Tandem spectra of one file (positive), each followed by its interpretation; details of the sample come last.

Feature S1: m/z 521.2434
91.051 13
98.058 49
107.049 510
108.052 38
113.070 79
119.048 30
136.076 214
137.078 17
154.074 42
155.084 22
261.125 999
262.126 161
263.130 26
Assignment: Ion formula C28H33N4O6+; adduct and structure open. Estimated probability 1.00. Retention 340 s.

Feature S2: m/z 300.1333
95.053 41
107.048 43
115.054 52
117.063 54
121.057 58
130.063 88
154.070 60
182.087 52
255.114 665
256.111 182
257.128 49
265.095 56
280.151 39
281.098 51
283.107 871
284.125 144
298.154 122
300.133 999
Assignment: Assigned ions: 283.107 C16H15N2O3+, 255.114 C15H15N2O2+. Ion C16H18N3O3+, likely [M+H]+ of C16H17N3O3; structure open. Estimated probability 0.90. Retention 374 s.

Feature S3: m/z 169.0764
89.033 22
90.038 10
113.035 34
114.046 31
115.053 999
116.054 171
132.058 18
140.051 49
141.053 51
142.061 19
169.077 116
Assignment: Ion C11H9N2+, likely [M+H]+ of C11H8N2; structure open. Estimated probability 0.90. Retention 386 s.
Chance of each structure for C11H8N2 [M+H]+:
  0.06 Norharman, c1ccc2c(c1)[nH]c1cnccc12
  0.05 Carboline, c1ccc2c(c1)[nH]c1ncccc12
  0.89 not listed

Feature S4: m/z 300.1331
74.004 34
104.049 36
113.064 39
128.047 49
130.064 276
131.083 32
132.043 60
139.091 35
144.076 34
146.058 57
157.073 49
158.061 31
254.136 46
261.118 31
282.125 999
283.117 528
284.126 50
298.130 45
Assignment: Main product ions: 282.125 C16H16N3O2+, 130.064 C9H8N+. Ion C16H18N3O3+, likely [M+H]+ of C16H17N3O3; structure open. Estimated probability 0.94. Retention 446 s.
Chance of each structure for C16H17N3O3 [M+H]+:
  0.48 O=C1C2CC3(O)c4ccccc4NC3N2C(=O)C2CCCN12
  0.52 not listed

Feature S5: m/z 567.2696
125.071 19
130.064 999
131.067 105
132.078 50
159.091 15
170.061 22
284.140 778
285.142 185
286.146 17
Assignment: Ion formula C32H35N6O4+; adduct and structure open. Estimated probability 1.00. Retention 558 s.

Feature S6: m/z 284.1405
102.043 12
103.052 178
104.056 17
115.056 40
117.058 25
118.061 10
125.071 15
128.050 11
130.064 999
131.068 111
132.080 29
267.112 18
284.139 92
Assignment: Marker ions: 130.064 indolylmethyl (quinolinium). Putatively cyclo(L-Trp-L-Pro) (C16H17N3O2, [M+H]+): O=C1NC(Cc2c[nH]c3ccccc23)C(=O)N2CCCC12 Regioisomers cannot be ruled out by MS2. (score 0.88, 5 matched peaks). Retention 560 s.

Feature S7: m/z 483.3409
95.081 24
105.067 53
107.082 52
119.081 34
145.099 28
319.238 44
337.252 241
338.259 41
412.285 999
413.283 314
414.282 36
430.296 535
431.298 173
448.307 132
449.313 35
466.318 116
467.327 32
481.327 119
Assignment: Peaks explained: 430.296 C26H40NO4+, 413.283 C23H41O6+, 412.285 C26H38NO3+. [M+NH4]+ of C26H43NO6: glycocholic acid, CC(CCC(=O)NCC(=O)O)C1CCC2C3C(O)CC4CC(O)CCC4(C)C3CC(O)C12C, or an isomer much like it. Estimated probability 0.99. Retention 862 s.
Chance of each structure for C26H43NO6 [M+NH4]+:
  0.36 glycocholic acid, CC(CCC(=O)NCC(=O)O)C1CCC2C3C(O)CC4CC(O)CCC4(C)C3CC(O)C12C
  0.15 CC(CCC(=O)NCC(=O)O)C1CCC2C3(O)CCC4CC(O)CCC4(C)C3CC(O)C12C
  0.13 glycohyocholic acid, CC(CCC(=O)NCC(=O)O)C1CCC2C3C(O)C(O)C4CC(O)CCC4(C)C3CCC12C
  0.12 CC(CCC(=O)NCC(=O)O)C1CCC2C3CC(O)C4CC(O)CCC4(C)C3CC(O)C12C
  0.24 not listed

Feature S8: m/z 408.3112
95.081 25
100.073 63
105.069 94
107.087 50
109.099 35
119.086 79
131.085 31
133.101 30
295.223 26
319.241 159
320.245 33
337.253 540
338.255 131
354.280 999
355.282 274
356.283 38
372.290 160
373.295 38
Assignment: Assigned ions: 372.290 C24H38NO2+, 354.280 C24H36NO+, 337.253 C24H33O+, 319.241 C24H31+, 119.086 C9H11+, 105.069 C8H9+. Ion formula C24H42NO4+; adduct and structure open. Class: Steroids and steroid derivatives. Estimated probability 1.00. Retention 865 s.

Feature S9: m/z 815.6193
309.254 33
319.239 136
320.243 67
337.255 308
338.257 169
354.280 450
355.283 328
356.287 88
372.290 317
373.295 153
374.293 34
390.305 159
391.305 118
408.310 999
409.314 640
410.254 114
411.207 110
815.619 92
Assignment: Ion formula C48H83N2O8+; adduct and structure open. Estimated probability 0.92. Retention 866 s.

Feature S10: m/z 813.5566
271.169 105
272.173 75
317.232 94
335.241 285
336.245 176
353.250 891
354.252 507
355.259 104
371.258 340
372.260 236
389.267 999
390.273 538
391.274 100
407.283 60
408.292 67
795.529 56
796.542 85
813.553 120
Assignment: Assigned ions: 389.267 C24H37O4+, 371.258 C24H35O3+, 335.241 C17H35O6+, 271.169 C18H23O2+. Ion formula C48H77O10+; adduct and structure open. Estimated probability 1.00. Retention 902 s.

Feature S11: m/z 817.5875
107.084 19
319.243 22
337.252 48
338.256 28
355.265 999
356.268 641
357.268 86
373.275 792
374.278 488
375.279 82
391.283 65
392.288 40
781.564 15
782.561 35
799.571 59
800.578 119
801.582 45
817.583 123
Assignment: Ion formula C48H81O10+; adduct and structure open. Estimated probability 1.00. Retention 990 s.

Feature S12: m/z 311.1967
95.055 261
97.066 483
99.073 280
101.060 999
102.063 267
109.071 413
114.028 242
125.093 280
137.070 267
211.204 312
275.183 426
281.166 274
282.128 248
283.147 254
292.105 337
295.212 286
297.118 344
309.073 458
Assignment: Not annotated. Retention 997 s.

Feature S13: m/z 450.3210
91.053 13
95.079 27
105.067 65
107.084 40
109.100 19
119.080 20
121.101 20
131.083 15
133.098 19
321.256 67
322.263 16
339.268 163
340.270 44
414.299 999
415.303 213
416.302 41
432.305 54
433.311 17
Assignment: [M+H]+ of C26H43NO5: Glycoursodeoxycholic acid, CC(CCC(=O)NCC(=O)O)C1CCC2C3C(O)CC4CC(O)CCC4(C)C3CCC12C, or an isomer much like it. Class: Steroids and steroid derivatives. Estimated probability 1.00. Retention 1009 s.
Chance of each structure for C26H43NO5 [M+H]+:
  0.30 glycodeoxycholic acid, CC(CCC(=O)NCC(=O)O)C1CCC2C3CCC4CC(O)CCC4(C)C3CC(O)C12C
  0.05 Glycoursodeoxycholic acid, CC(CCC(=O)NCC(=O)O)C1CCC2C3C(O)CC4CC(O)CCC4(C)C3CCC12C
  0.65 not listed

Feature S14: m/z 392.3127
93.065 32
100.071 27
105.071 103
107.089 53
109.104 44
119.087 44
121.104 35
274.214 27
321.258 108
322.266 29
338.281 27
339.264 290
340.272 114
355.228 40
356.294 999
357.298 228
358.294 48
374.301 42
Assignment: Fragment formulas: 356.294 C24H38NO+, 339.264 C24H35O+, 321.258 C24H33+, 105.071 C8H9+. Ion C24H42NO3+, likely [M+H]+ of C24H41NO3; structure open. Class: Steroids and steroid derivatives. Estimated probability 0.97. Retention 1060 s.
Chance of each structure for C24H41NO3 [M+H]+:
  0.18 CC(CCC(N)=O)C1CCC2C3CCC4CC(O)CCC4(C)C3CC(O)C12C
  0.11 CC(CCC(N)=O)C1CCC2C3C(O)CC4CC(O)CCC4(C)C3CCC12C
  0.04 CC(CCC(N)=O)C1CCC2C3CC(O)C4CC(O)CCC4(C)C3CCC12C (in silico)
  0.67 not listed

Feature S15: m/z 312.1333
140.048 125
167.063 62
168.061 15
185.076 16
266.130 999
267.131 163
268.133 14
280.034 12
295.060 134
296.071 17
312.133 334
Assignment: Main product ions: 266.130 C16H16N3O+, 140.048 C10H6N+. Ion C17H18N3O3+, likely [M+H]+ of C17H17N3O3; structure open. Estimated probability 1.00. Retention 1105 s.
Chance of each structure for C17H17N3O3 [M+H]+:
  0.46 CC(C)C(NC(=O)c1cc2c(cn1)[nH]c1ccccc12)C(=O)O
  0.54 not listed

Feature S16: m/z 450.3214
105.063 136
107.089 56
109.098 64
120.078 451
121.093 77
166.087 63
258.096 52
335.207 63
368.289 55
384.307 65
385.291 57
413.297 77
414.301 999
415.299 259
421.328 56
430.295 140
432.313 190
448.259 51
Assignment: Assigned ions: 432.313 C26H42NO4+, 414.301 C26H40NO3+. Ion formula C26H44NO5+; adduct and structure open. Estimated probability 0.98. Retention 1122 s.
Chance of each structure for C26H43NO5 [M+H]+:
  0.25 glycodeoxycholic acid, CC(CCC(=O)NCC(=O)O)C1CCC2C3CCC4CC(O)CCC4(C)C3CC(O)C12C
  0.75 not listed

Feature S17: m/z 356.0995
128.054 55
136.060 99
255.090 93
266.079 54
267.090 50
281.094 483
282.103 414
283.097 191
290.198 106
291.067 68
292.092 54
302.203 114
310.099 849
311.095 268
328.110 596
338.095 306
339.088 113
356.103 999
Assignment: Ion C21H14N3O3+, likely [M+H]+ of C21H13N3O3; structure open. Estimated probability 0.93. Retention 1144 s.
Chance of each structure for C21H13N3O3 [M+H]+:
  0.33 O=C(O)c1cc2c([nH]c3ccccc32)c(=O)c(-c2c[nH]c3ccccc23)n1
  0.04 Pityriacitrin B, O=C(O)c1cc2c([nH]c3ccccc32)c(C(=O)c2c[nH]c3ccccc23)n1
  0.63 not listed

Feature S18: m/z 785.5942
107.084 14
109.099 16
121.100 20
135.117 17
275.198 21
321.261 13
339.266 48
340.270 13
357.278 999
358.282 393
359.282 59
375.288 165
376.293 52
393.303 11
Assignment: Ion formula C48H81O8+; adduct and structure open. Estimated probability 1.00. Retention 1192 s.

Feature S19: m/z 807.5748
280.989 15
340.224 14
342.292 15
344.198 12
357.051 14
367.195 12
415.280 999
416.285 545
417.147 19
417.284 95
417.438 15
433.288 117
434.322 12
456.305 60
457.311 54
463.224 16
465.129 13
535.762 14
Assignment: Ion formula C48H80NaO8+; adduct and structure open. Estimated probability 0.97. Retention 1196 s.

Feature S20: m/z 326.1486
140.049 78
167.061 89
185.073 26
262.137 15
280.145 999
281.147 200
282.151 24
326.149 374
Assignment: Ion C18H20N3O3+, likely [M+H]+ of C18H19N3O3; structure open. Estimated probability 1.00. Retention 1198 s.
Chance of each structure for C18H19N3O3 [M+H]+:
  0.09 CC(C)CC(NC(=O)c1cc2c(cn1)[nH]c1ccccc12)C(=O)O
  0.05 CCC(C)C(NC(=O)c1cc2c(cn1)[nH]c1ccccc12)C(=O)O
  0.86 not listed

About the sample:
Species: Bacillus
Instrument: micrOTOF-Q II
Preparation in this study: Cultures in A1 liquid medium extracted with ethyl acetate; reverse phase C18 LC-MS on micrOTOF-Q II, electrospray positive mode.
This injection: medium: A1 liquid medium; material: bacterial culture extract; setting: marine, Antarctica; method: C18 reverse phase, ESI positive, micrOTOF-Q II; insecticidal activity class: C; extract: ethyl acetate
Study: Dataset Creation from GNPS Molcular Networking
